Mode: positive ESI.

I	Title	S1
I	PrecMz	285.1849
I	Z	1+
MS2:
209.132 74 <C16H17+ (loss of C3H8O2)>
211.148 60 <C16H19+ (loss of C3H6O2)>
225.127 16 <C16H17O+ (loss of C3H8O)>
225.164 28 <C17H21+ (loss of C2H4O2)>
229.122 11 <C15H17O2+ (loss of C4H8)>
239.179 21 <C18H23+ (loss of CH2O2)>
253.159 21 <C18H21O+ (loss of CH4O)>
255.174 21 <C18H23O+ (loss of CH2O)>
267.174 20 <C19H23O+ (loss of H2O)>
285.185 100 <precursor>
ID: The ion is C19H25O2+. Confidence 0.99. It comes off at 39.7 min.

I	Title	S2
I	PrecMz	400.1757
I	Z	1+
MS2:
69.071 5 <C5H9+>
179.034 10 <C9H7O4+>
222.076 100 <C11H12NO4+>
269.081 6 <C16H13O4+>
283.060 13 <C16H11O5+>
295.060 8
313.071 7 <C17H13O6+ (loss of C5H13N)>
344.113 31 <C18H18NO6+ (loss of C4H8)>
400.176 15 <precursor>
ID: Ion C22H26NO6+, likely [M+H]+ of C22H25NO6; structure open. Confidence 0.95. It comes off at 39.6 min.

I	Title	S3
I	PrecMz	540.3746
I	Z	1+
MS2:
89.060 11 <C4H9O2+>
133.086 12 <C6H13O3+>
241.180 100 <C14H25O3+>
285.206 47 <C16H29O4+>
329.232 7
373.258 7
505.337 6 <C26H49O9+ (loss of H2O + NH3)>
ID: Ion C26H54NO10+, likely [M+NH4]+ of C26H50O10; structure open. Confidence 0.96. It comes off at 39.5 min.

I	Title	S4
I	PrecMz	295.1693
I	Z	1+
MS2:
157.050 24
171.138 20
225.127 8 <C16H17O+ (loss of C4H6O)>
235.148 22 <C18H19+ (loss of C2H4O2)>
237.127 100 <C17H17O+ (loss of C3H6O)>
249.164 12 <C19H21+ (loss of CH2O2)>
253.122 9 <C17H17O2+ (loss of C3H6)>
267.174 38 <C19H23O+ (loss of CO)>
277.159 61 <C20H21O+ (loss of H2O)>
295.169 88 <precursor>
ID: The ion is C20H23O2+. Confidence 0.98. It comes off at 39.6 min.

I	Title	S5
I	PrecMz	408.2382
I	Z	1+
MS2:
253.159 13
255.174 19 <C18H23O+>
285.185 85 <C19H25O2+>
287.200 100 <C19H27O2+>
295.169 46 <C20H23O2+>
313.180 18 <C20H25O3+ (loss of C2H9NO3)>
315.195 21 <C20H27O3+ (loss of C2H7NO3)>
327.195 52 <C21H27O3+ (loss of CH7NO3)>
329.211 91 <C21H29O3+ (loss of CH5NO3)>
345.206 47 <C21H29O4+ (loss of CH5NO2)>
ID: Ion C22H34NO6+, likely [M+NH4]+ of C22H30O6; structure open. Confidence 0.93. It comes off at 39.5 min.

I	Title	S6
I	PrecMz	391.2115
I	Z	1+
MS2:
211.148 20 <C16H19+>
253.159 22 <C18H21O+>
255.174 20 <C18H23O+>
285.185 100 <C19H25O2+>
287.200 82 <C19H27O2+>
295.169 41 <C20H23O2+ (loss of C2H8O4)>
313.180 23 <C20H25O3+ (loss of C2H6O3)>
327.195 50 <C21H27O3+ (loss of CH2O2 + H2O)>
329.211 58 <C21H29O3+ (loss of CH2O3)>
345.206 24 <C21H29O4+ (loss of CH2O2)>
ID: The ion is C22H31O6+. Confidence 1.00. It comes off at 39.5 min.

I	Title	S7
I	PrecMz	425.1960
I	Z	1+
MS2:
69.071 12 <C5H9+>
203.070 19 <C12H11O3+>
221.081 100 <C12H13O4+>
222.084 13
285.076 37 <C16H13O5+>
297.076 11 <C17H13O5+>
339.123 13 <C20H19O5+ (loss of C5H10O)>
357.133 26 <C20H21O6+ (loss of C5H8)>
407.294 14
425.195 19 <precursor>
ID: The ion is C25H29O6+. Confidence 0.96. It comes off at 39.4 min.

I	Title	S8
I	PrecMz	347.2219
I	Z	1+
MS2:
211.148 27 <C16H19+>
227.179 12 <C17H23+>
237.164 12 <C18H21+>
255.174 28 <C18H23O+ (loss of C3H8O3)>
285.185 14 <C19H25O2+ (loss of C2H6O2)>
286.188 13
287.200 100 <C19H27O2+ (loss of C2H4O2)>
297.185 18 <C20H25O2+ (loss of CH6O2)>
315.195 20 <C20H27O3+ (loss of CH4O)>
329.211 72 <C21H29O3+ (loss of H2O)>
ID: Ion C21H31O4+, likely [M+H]+ of C21H30O4; structure open. Confidence 0.90. It comes off at 39.7 min.

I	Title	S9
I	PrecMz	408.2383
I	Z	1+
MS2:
255.174 21 <C18H23O+>
285.185 86 <C19H25O2+>
287.201 98 <C19H27O2+>
295.169 53 <C20H23O2+>
313.180 21 <C20H25O3+ (loss of C2H9NO3)>
315.196 23 <C20H27O3+ (loss of C2H7NO3)>
327.195 58 <C21H27O3+ (loss of CH7NO3)>
329.211 100 <C21H29O3+ (loss of CH5NO3)>
345.206 50 <C21H29O4+ (loss of CH5NO2)>
373.258 22
ID: Ion C22H34NO6+, likely [M+NH4]+ of C22H30O6; structure open. Confidence 0.93. It comes off at 39.8 min.

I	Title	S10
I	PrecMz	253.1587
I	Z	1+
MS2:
169.101 11 <C13H13+ (loss of C5H8O)>
173.133 10 <C13H17+ (loss of C5H4O)>
197.117 11
209.132 31 <C16H17+ (loss of C2H4O)>
211.148 13 <C16H19+ (loss of C2H2O)>
225.127 24 <C16H17O+ (loss of C2H4)>
225.164 17 <C17H21+ (loss of CO)>
235.148 16 <C18H19+ (loss of H2O)>
235.169 24
253.159 100 <precursor>
ID: The ion is C18H21O+. Confidence 1.00. It comes off at 39.5 min.

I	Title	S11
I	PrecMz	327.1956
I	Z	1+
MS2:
209.132 11 <C16H17+>
239.143 10 <C17H19O+ (loss of C4H8O2)>
249.164 13 <C19H21+ (loss of C2H6O3)>
253.159 11 <C18H21O+ (loss of C3H6O2)>
267.174 29 <C19H23O+ (loss of C2H4O2)>
281.117 11
285.185 13 <C19H25O2+ (loss of C2H2O)>
295.169 11 <C20H23O2+ (loss of CH4O)>
309.185 23 <C21H25O2+ (loss of H2O)>
327.195 100 <precursor>
ID: The ion is C21H27O3+. Confidence 1.00. It comes off at 39.7 min.

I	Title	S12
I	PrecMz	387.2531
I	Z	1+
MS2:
161.096 21 <C11H13O+>
173.133 22 <C13H17+>
187.148 26 <C14H19+>
225.164 32 <C17H21+>
255.174 36 <C18H23O+>
267.174 22 <C19H23O+>
291.211 24 <C22H27+ (loss of C2H8O4)>
309.221 100 <C22H29O+ (loss of C2H6O3)>
327.232 55 <C22H31O2+ (loss of C2H4O2)>
369.242 51 <C24H33O3+ (loss of H2O)>
ID: The ion is C24H35O4+. Confidence 1.00. It comes off at 39.6 min.

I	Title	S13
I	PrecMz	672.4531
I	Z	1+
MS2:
89.060 29 <C4H9O2+>
133.086 28 <C6H13O3+>
177.112 8 <C8H17O4+>
179.143 4 <C12H19O+>
241.180 100 <C14H25O3+>
285.206 51 <C16H29O4+>
329.232 11 <C18H33O5+>
373.258 9
ID: Ion C32H66NO13+, likely [M+NH4]+ of C32H62O13; structure open. Confidence 0.95. It comes off at 39.6 min.

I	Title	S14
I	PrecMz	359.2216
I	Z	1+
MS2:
209.132 36 <C16H17+>
211.148 16 <C16H19+>
239.179 53 <C18H23+>
267.174 53 <C19H23O+ (loss of C3H8O3)>
285.185 48 <C19H25O2+ (loss of C3H6O2)>
299.200 100 <C20H27O2+ (loss of C2H4O2)>
309.185 18 <C21H25O2+ (loss of CH6O2)>
327.195 20 <C21H27O3+ (loss of CH4O)>
341.211 28 <C22H29O3+ (loss of H2O)>
359.221 42 <precursor>
ID: The ion is C22H31O4+. Confidence 1.00. It comes off at 39.5 min.

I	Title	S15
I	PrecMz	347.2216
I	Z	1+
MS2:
211.148 27 <C16H19+>
227.179 11 <C17H23+>
237.164 11 <C18H21+>
255.174 29 <C18H23O+ (loss of C3H8O3)>
285.185 13 <C19H25O2+ (loss of C2H6O2)>
286.188 11
287.201 100 <C19H27O2+ (loss of C2H4O2)>
297.185 17 <C20H25O2+ (loss of CH6O2)>
315.195 21 <C20H27O3+ (loss of CH4O)>
329.211 70 <C21H29O3+ (loss of H2O)>
ID: Ion C21H31O4+, likely [M+H]+ of C21H30O4; structure open. Confidence 0.90. It comes off at 39.5 min.

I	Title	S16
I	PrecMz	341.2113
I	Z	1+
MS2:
209.132 14 <C16H17+>
239.179 17 <C18H23+>
253.159 20 <C18H21O+ (loss of C4H8O2)>
263.179 16 <C20H23+ (loss of C2H6O3)>
267.174 46 <C19H23O+ (loss of C3H6O2)>
281.154 27 <C19H21O2+ (loss of C3H8O)>
281.190 36 <C20H25O+ (loss of C2H4O2)>
309.185 60 <C21H25O2+ (loss of CH4O)>
326.042 15
341.211 100 <precursor>
ID: The ion is C22H29O3+. Confidence 1.00. It comes off at 39.7 min.

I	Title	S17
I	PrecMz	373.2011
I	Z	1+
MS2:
253.159 19 <C18H21O+>
281.154 10 <C19H21O2+ (loss of C3H8O3)>
283.060 9
285.185 39 <C19H25O2+ (loss of C3H4O3)>
295.169 37 <C20H23O2+ (loss of C2H6O3)>
313.180 12 <C20H25O3+ (loss of C2H4O2)>
327.195 100 <C21H27O3+ (loss of CH2O2)>
337.107 9
355.190 9 <C22H27O4+ (loss of H2O)>
373.201 42 <precursor>
ID: The ion is C22H29O5+. Confidence 1.00. It comes off at 39.6 min.

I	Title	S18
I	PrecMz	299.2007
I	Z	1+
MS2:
183.117 11 <C14H15+>
209.133 41 <C16H17+ (loss of C4H10O2)>
211.148 30 <C16H19+ (loss of C4H8O2)>
225.164 15 <C17H21+ (loss of C3H6O2)>
239.143 20 <C17H19O+ (loss of C3H8O)>
239.179 67 <C18H23+ (loss of C2H4O2)>
253.195 11 <C19H25+ (loss of CH2O2)>
267.174 19 <C19H23O+ (loss of CH4O)>
281.190 25 <C20H25O+ (loss of H2O)>
299.200 100 <precursor>
ID: The ion is C20H27O2+. Confidence 1.00. It comes off at 39.6 min.

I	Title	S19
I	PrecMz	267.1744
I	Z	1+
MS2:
98.985 12
183.117 10 <C14H15+ (loss of C5H8O)>
209.132 9 <C16H17+ (loss of C3H6O)>
221.096 18
225.127 8 <C16H17O+ (loss of C3H6)>
239.143 22 <C17H19O+ (loss of C2H4)>
239.179 17 <C18H23+ (loss of CO)>
249.164 18 <C19H21+ (loss of H2O)>
249.184 8
267.174 100 <precursor>
ID: The ion is C19H23O+. Confidence 0.99. It comes off at 39.6 min.

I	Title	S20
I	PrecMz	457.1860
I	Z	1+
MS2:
223.060 33 <C11H11O5+>
227.106 27 <C15H15O2+>
241.122 31 <C16H17O2+>
293.154 57 <C20H21O2+>
321.148 100 <C21H21O3+>
339.159 48 <C21H23O4+>
359.148 46
411.180 26 <C24H27O6+ (loss of CH2O2)>
439.175 72 <C25H27O7+ (loss of H2O)>
457.186 45 <precursor>
ID: The ion is C25H29O8+. Confidence 1.00. It comes off at 39.6 min.

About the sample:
Organism or sample type: Aspergillus nidulans
MS platform: Q Exactive
Preparation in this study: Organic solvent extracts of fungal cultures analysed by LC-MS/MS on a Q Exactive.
Extract: organic solvent extract
Strain: FGSC A4
Genotype: wild type
Dataset: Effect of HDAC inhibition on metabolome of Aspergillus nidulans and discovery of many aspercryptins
